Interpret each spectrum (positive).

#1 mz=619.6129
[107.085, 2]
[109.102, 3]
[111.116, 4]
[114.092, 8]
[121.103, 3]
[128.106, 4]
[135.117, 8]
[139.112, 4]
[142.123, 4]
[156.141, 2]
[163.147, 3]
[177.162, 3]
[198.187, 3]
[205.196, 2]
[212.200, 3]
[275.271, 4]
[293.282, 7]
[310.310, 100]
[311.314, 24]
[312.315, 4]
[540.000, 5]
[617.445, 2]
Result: The ion is C40H79N2O2+. Confidence 0.95. Elutes at 9.1 min.
Assigned peaks: 310.310: C20H40NO+; 293.282: C20H37O+; 275.271: C20H35+; 139.112: C9H15O+; 135.117: C10H15+; 114.092: C6H12NO+; 111.116: C8H15+

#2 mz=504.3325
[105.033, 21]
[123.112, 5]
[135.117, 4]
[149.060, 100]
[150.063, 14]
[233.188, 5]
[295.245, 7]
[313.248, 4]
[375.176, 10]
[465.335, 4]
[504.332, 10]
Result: The ion is C29H46NO6+. Confidence 0.97. Elutes at 8.3 min.
Assigned peaks: 504.332: precursor; 233.188: C16H25O+; 149.060: C9H9O2+; 135.117: C10H15+; 105.033: C7H5O+

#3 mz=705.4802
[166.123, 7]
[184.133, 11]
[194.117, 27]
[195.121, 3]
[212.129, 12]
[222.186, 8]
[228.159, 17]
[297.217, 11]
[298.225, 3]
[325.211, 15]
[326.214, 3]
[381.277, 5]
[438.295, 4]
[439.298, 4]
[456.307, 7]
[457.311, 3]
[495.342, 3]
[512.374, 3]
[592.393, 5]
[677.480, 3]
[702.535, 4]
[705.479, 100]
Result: Ion C38H65N4O8+, likely [M+H]+ of C38H64N4O8; structure open. Likely class: Peptidomimetics. Confidence 0.98. Elutes at 7.2 min.
Assigned peaks: 705.479: precursor; 592.393: C32H54N3O7+; 512.374: C32H50NO4+; 456.307: C23H42N3O6+; 439.298: C20H43N2O8+; 438.295: C23H40N3O5+; 381.277: C26H37O2+; 325.211: C17H29N2O4+; 297.217: C16H29N2O3+; 228.159: C12H22NO3+; 222.186: C14H24NO+; 212.129: C11H18NO3+; 194.117: C11H16NO2+; 184.133: C10H18NO2+; 166.123: C10H16NO+

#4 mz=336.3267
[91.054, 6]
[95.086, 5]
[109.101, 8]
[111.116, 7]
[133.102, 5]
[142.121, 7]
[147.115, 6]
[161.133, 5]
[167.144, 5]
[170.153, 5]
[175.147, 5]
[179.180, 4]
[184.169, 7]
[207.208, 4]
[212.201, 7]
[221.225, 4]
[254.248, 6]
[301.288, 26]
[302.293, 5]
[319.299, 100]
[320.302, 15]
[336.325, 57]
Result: The ion is C22H42NO+. Confidence 0.94. Elutes at 9.3 min.
Assigned peaks: 336.325: precursor; 319.299: C22H39O+ loss of NH3; 301.288: C22H37+ loss of H2O + NH3; 254.248: C16H32NO+ loss of C6H10; 221.225: C16H29+; 212.201: C13H26NO+; 184.169: C11H22NO+; 179.180: C13H23+; 175.147: C13H19+; 170.153: C10H20NO+; 167.144: C11H19O+; 161.133: C12H17+; 133.102: C10H13+; 111.116: C8H15+; 109.101: C8H13+; 95.086: C7H11+; 91.054: C7H7+

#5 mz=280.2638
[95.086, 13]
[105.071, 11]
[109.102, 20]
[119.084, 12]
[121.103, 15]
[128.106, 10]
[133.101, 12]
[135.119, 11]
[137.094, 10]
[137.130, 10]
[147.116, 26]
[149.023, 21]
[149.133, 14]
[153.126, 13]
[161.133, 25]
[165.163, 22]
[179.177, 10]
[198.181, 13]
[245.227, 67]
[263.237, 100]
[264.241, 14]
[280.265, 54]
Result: The ion is C18H34NO+. Confidence 0.99. Elutes at 7.1 min.
Assigned peaks: 280.265: precursor; 263.237: C18H31O+ loss of NH3; 245.227: C18H29+ loss of H2O + NH3; 165.163: C12H21+; 153.126: C10H17O+; 149.133: C11H17+; 147.116: C11H15+; 133.101: C10H13+; 109.102: C8H13+; 95.086: C7H11+

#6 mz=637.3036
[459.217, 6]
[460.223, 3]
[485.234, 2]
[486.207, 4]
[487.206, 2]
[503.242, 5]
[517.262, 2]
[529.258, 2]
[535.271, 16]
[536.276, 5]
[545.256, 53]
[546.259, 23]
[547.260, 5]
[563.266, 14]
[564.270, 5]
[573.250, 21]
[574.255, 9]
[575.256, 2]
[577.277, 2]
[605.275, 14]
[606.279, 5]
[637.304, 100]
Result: Ion C37H41N4O6+, likely [M+H]+ of C37H40N4O6; structure open. Likely class: Tetrapyrroles and derivatives. Confidence 0.96. Elutes at 9.7 min.
Assigned peaks: 637.304: precursor; 605.275: C36H37N4O5+ loss of CH4O; 573.250: C35H33N4O4+ loss of C2H8O2; 563.266: C34H35N4O4+ loss of C3H6O2; 545.256: C34H33N4O3+ loss of C3H8O3; 535.271: C33H35N4O3+; 486.207: C33H28NO3+; 460.223: C27H30N3O4+
Possible structures for C37H40N4O6 [M+H]+ (probability): C=Cc1c(C)c2cc3[nH]c(cc4nc(c(CC(=O)OC)c5nc(cc1[nH]2)C(C)=C5C(=O)OC)C(CCC(=O)OC)C4C)c(C)c3C=C (0.33); C=Cc1cc2cc3[nH]c(cc4nc(cc5nc(cc1[nH]2)C(C)=C5CCC(=O)OC)C(CCC(=O)OC)=C4C)c(C)c3CCC(=O)OC (0.03); something else (0.64)

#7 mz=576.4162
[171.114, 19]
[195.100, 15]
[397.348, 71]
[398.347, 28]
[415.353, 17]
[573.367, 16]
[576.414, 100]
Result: Unknown. Elutes at 7.3 min.

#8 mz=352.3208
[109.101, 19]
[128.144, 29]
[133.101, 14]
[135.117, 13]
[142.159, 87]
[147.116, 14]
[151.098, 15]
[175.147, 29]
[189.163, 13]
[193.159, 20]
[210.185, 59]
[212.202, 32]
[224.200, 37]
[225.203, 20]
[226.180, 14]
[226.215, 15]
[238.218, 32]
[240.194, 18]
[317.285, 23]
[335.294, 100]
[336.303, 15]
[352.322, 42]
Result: Ion C22H42NO2+, likely [M+H]+ of C22H41NO2; structure open. Confidence 0.74. Elutes at 7.4 min.
Assigned peaks: 352.322: precursor; 335.294: C22H39O2+ loss of NH3; 317.285: C22H37O+ loss of H2O + NH3; 240.194: C14H26NO2+; 238.218: C15H28NO+; 226.215: C14H28NO+; 226.180: C13H24NO2+; 224.200: C14H26NO+; 210.185: C13H24NO+; 193.159: C13H21O+; 189.163: C14H21+; 175.147: C13H19+; 147.116: C11H15+; 142.159: C9H20N+; 135.117: C10H15+; 133.101: C10H13+; 128.144: C8H18N+; 109.101: C8H13+

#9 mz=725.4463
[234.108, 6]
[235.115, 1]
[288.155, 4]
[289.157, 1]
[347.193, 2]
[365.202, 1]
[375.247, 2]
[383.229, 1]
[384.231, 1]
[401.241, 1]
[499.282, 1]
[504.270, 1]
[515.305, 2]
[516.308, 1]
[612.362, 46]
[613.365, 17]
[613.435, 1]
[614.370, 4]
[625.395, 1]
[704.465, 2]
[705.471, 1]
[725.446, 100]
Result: Ion C38H62N4NaO8+, likely [M+Na]+ of C38H62N4O8; structure open. Likely class: Peptidomimetics. Confidence 0.98. Elutes at 6.4 min.
Assigned peaks: 725.446: precursor; 234.108: C8H16N3O5+
Possible structures for C38H62N4O8 [M+Na]+ (probability): C#CCCCC1OC(=O)C(C(C)C)N(C)C(=O)C2CCCN2C(=O)C(C(C)CC)OC(=O)C(C(C)CC)N(C)C(=O)C(C(C)C)NC(=O)C1C (in silico) (0.07); C#CCCCCC1OC(=O)C(C(C)C)N(C)C(=O)C2CCCN2C(=O)C(C(C)CC)OC(=O)C(C(C)C)N(C)C(=O)C(C(C)C)NC(=O)C1C (in silico) (0.06); something else (0.87)

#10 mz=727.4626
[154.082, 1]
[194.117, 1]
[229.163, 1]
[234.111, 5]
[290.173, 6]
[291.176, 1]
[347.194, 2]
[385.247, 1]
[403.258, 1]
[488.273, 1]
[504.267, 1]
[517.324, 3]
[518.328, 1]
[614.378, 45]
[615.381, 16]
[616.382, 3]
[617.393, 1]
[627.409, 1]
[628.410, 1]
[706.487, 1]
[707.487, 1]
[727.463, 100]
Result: Ion C38H64N4NaO8+, likely [M+Na]+ of C38H64N4O8; structure open. Likely class: Peptidomimetics. Confidence 0.99. Elutes at 7.2 min.
Possible structures for C38H64N4O8 [M+Na]+ (probability): C=CCCCCC1OC(=O)C(C(C)C)N(C)C(=O)C2CCCN2C(=O)C(C(C)CC)OC(=O)C(C(C)C)N(C)C(=O)C(C(C)C)NC(=O)C1C (in silico) (0.11); something else (0.89)

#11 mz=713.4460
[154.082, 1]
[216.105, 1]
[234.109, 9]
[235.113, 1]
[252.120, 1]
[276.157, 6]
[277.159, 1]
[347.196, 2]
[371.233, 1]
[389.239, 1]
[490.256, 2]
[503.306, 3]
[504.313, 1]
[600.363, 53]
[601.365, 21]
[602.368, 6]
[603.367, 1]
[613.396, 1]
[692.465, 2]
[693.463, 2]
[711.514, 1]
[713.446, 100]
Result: Ion C37H62N4NaO8+, likely [M+Na]+ of C37H62N4O8; structure open. Likely class: Peptidomimetics. Confidence 0.97. Elutes at 6.7 min.
Possible structures for C37H62N4O8 [M+Na]+ (probability): Veraguamide G, C=CCCCC1OC(=O)C(C(C)C)N(C)C(=O)C2CCCN2C(=O)C(C(C)CC)OC(=O)C(C(C)C)N(C)C(=O)C(C(C)C)N=C(O)C1C (0.32); C=CCCCCC1OC(=O)C(C(C)C)N(C)C(=O)C2CCCN2C(=O)C(C(C)CC)OC(=O)C(C(C)C)NC(=O)C(C(C)C)NC(=O)C1C (in silico) (0.05); something else (0.63)

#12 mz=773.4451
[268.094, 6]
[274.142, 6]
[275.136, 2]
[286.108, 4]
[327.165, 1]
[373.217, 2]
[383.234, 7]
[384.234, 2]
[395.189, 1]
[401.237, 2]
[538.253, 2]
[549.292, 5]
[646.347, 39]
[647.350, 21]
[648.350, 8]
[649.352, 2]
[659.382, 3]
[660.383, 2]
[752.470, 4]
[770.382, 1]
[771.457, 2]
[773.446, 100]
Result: Ion C42H62N4NaO8+, likely [M+Na]+ of C42H62N4O8; structure open. Likely class: Peptidomimetics. Confidence 0.95. Elutes at 6.9 min.
Assigned peaks: 773.446: precursor; 660.383: C38H55NNaO7+; 647.350: C35H50N3NaO7+•; 286.108: C16H16NO4+; 274.142: C14H21NNaO3+
Possible structures for C42H62N4O8 [M+Na]+ (probability): C#CCCCC1OC(=O)C(C(C)CC)N(C)C(=O)C2CCCN2C(=O)C(Cc2ccccc2)OC(=O)C(C(C)CC)N(C)C(=O)C(C(C)C)NC(=O)C1C (in silico) (0.22); something else (0.78)

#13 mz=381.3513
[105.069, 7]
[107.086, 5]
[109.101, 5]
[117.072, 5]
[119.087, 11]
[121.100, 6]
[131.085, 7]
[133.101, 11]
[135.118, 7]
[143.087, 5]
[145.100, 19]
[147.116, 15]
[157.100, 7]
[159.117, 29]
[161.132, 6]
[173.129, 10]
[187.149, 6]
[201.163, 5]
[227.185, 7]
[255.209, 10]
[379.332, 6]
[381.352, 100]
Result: The ion is C28H45+. Likely class: Steroids and steroid derivatives. Confidence 0.97. Elutes at 9.6 min.
Assigned peaks: 381.352: precursor; 255.209: C19H27+; 201.163: C15H21+; 187.149: C14H19+; 161.132: C12H17+; 159.117: C12H15+; 157.100: C12H13+; 147.116: C11H15+; 145.100: C11H13+; 143.087: C11H11+; 135.118: C10H15+; 133.101: C10H13+; 131.085: C10H11+; 121.100: C9H13+; 109.101: C8H13+; 107.086: C8H11+; 105.069: C8H9+

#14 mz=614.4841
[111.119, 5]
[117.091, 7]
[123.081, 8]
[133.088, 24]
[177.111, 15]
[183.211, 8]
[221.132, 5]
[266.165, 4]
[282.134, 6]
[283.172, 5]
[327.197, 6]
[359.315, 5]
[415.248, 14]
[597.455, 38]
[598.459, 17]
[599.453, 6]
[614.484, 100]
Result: The ion is C31H68NO10+. Likely class: Organooxygen compounds. Confidence 0.98. Elutes at 6.8 min.
Assigned peaks: 614.484: precursor; 597.455: C31H65O10+ loss of NH3; 266.165: C19H22O+•; 221.132: C17H17+; 183.211: C13H27+; 177.111: C8H17O4+; 123.081: C8H11O+; 117.091: C6H13O2+

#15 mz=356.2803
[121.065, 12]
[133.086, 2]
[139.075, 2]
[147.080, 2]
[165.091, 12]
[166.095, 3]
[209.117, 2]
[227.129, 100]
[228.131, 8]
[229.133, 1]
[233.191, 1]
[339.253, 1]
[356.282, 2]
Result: The ion is C20H38NO4+. Likely class: Benzene and substituted derivatives. Confidence 1.00. Elutes at 5.6 min.
Assigned peaks: 356.282: precursor; 227.129: C12H19O4+; 165.091: C10H13O2+; 121.065: C8H9O+

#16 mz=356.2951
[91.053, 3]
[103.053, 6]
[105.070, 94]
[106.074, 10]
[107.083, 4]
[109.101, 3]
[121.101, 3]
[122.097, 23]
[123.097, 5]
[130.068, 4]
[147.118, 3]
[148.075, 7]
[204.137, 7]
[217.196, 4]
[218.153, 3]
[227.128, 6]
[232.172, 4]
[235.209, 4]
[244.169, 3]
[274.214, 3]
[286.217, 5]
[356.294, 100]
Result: Ion C24H38NO+, likely [M+H]+ of C24H37NO; structure open. Likely class: Fatty Acyls. Confidence 0.92. Elutes at 6.1 min.
Assigned peaks: 356.294: precursor; 286.217: C19H28NO+ loss of C5H10; 217.196: C16H25+; 204.137: C13H18NO+; 148.075: C9H10NO+; 122.097: C8H12N+; 105.070: C8H9+

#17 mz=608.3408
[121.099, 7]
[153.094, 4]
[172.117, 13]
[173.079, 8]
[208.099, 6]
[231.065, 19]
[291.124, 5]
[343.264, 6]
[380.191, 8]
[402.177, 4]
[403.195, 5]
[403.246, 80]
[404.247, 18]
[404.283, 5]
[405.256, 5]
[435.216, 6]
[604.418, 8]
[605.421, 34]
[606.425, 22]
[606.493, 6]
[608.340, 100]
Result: Unassigned. Elutes at 9.4 min.

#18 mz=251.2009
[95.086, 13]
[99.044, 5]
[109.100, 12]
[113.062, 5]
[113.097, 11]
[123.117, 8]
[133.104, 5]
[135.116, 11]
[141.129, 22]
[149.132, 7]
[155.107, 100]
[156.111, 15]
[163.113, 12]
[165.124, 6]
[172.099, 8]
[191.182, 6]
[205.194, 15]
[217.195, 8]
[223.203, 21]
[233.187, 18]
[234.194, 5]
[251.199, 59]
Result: The ion is C16H27O2+. Confidence 0.98. Elutes at 4.9 min.
Assigned peaks: 251.199: precursor; 205.194: C15H25+ loss of CH2O2; 155.107: C9H15O2+ loss of C7H12; 149.132: C11H17+; 135.116: C10H15+; 123.117: C9H15+; 113.097: C7H13O+; 109.100: C8H13+; 99.044: C5H7O2+; 95.086: C7H11+
Possible structures for C16H26O2 [M+H]+ (probability): Sclareolide, CC1(C)CCCC2(C)C1CCC1(C)OC(=O)CC12 (0.22); something else (0.78)

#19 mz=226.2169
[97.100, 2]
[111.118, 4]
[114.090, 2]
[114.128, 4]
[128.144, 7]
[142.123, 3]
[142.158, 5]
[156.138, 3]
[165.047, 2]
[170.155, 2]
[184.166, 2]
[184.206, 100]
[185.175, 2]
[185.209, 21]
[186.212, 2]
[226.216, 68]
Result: The ion is C14H28NO+. Confidence 0.99. Elutes at 4.8 min.
Assigned peaks: 226.216: precursor; 184.206: C12H26N+ loss of C2H2O; 128.144: C8H18N+ loss of C6H10O; 111.118: C8H15+

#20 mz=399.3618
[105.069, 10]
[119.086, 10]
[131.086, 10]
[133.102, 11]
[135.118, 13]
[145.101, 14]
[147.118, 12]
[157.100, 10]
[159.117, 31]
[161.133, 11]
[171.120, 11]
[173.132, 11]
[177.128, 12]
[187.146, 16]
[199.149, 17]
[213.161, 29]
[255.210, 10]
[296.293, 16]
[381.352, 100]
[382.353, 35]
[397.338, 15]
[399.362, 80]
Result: The ion is C28H47O+. Likely class: Steroids and steroid derivatives. Confidence 1.00. Elutes at 9.6 min.
Assigned peaks: 399.362: precursor; 381.352: C28H45+ loss of H2O; 255.210: C19H27+; 199.149: C15H19+; 177.128: C12H17O+; 173.132: C13H17+; 161.133: C12H17+; 159.117: C12H15+; 147.118: C11H15+; 145.101: C11H13+; 133.102: C10H13+; 131.086: C10H11+; 119.086: C9H11+; 105.069: C8H9+
Possible structures (probability): ergosta-5,7-dien-3betabeta-ol, CC(C)C(C)CCC(C)C1CCC2C3=CC=C4CC(O)CCC4(C)C3CCC21C as [M+H]+ (0.09); CC(C)C(C)CCC(C)C1CCC2C3C(O)C(O)C4CC(O)CCC4(C)C3CCC12C as [M+H-2H2O]+ (in silico) (0.03); something else (0.88)

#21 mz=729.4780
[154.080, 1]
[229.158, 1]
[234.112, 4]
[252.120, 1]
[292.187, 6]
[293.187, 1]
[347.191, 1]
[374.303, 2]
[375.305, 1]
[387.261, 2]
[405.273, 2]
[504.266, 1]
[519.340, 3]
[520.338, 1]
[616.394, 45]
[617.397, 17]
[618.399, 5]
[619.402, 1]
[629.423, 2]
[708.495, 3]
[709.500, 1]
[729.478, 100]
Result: Ion C38H66N4NaO8+, likely [M+Na]+ of C38H66N4O8; structure open. Likely class: Peptidomimetics. Confidence 0.95. Elutes at 7.7 min.
Assigned peaks: 729.478: precursor; 234.112: C13H16NO3+

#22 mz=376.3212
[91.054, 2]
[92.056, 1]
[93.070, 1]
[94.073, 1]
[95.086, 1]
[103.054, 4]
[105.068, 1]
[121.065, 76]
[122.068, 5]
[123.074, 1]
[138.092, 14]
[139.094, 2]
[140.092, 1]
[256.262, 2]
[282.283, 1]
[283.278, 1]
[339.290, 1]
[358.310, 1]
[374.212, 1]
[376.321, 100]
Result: The ion is C24H42NO2+. Likely class: Phenols. Confidence 1.00. Elutes at 8.2 min.
Assigned peaks: 376.321: precursor; 138.092: C8H12NO+; 121.065: C8H9O+; 103.054: C8H7+

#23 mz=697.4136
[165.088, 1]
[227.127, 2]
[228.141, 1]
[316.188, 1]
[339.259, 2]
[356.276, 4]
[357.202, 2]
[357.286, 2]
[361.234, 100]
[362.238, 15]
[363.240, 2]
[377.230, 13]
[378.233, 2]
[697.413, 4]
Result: No confident match or formula. Elutes at 5.7 min.

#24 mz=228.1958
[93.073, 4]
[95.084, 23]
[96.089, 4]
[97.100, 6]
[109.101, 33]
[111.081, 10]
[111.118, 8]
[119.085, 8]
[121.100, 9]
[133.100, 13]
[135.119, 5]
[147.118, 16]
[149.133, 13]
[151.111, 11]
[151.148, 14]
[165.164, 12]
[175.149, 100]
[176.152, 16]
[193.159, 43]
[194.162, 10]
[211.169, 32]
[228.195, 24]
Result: The ion is C13H26NO2+. Likely class: Fatty Acyls. Confidence 1.00. Elutes at 7.4 min.
Assigned peaks: 228.195: precursor; 211.169: C13H23O2+ loss of NH3; 193.159: C13H21O+ loss of H2O + NH3; 175.149: C13H19+ loss of 2 H2O + NH3; 165.164: C12H21+ loss of CH5NO2; 151.148: C11H19+ loss of C2H7NO2; 149.133: C11H17+ loss of C2H9NO2; 147.118: C11H15+ loss of C2H11NO2; 133.100: C10H13+ loss of C3H13NO2; 119.085: C9H11+; 111.118: C8H15+; 111.081: C7H11O+; 109.101: C8H13+; 97.100: C7H13+

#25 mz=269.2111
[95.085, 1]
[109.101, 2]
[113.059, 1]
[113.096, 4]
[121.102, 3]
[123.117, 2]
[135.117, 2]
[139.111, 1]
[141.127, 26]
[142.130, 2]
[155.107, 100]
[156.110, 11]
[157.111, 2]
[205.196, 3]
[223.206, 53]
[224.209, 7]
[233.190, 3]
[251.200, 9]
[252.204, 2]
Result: The ion is C16H29O3+. Confidence 0.95. Elutes at 4.9 min.
Assigned peaks: 251.200: C16H27O2+ loss of H2O; 223.206: C15H27O+ loss of CH2O2; 155.107: C9H15O2+; 141.127: C9H17O+

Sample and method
Organism: Cyanobacteria
MS platform: maXis
Study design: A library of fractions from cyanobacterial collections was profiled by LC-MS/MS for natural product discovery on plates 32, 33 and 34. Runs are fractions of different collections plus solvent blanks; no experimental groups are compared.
Project: Cyanobacteria Plate 32 33 34
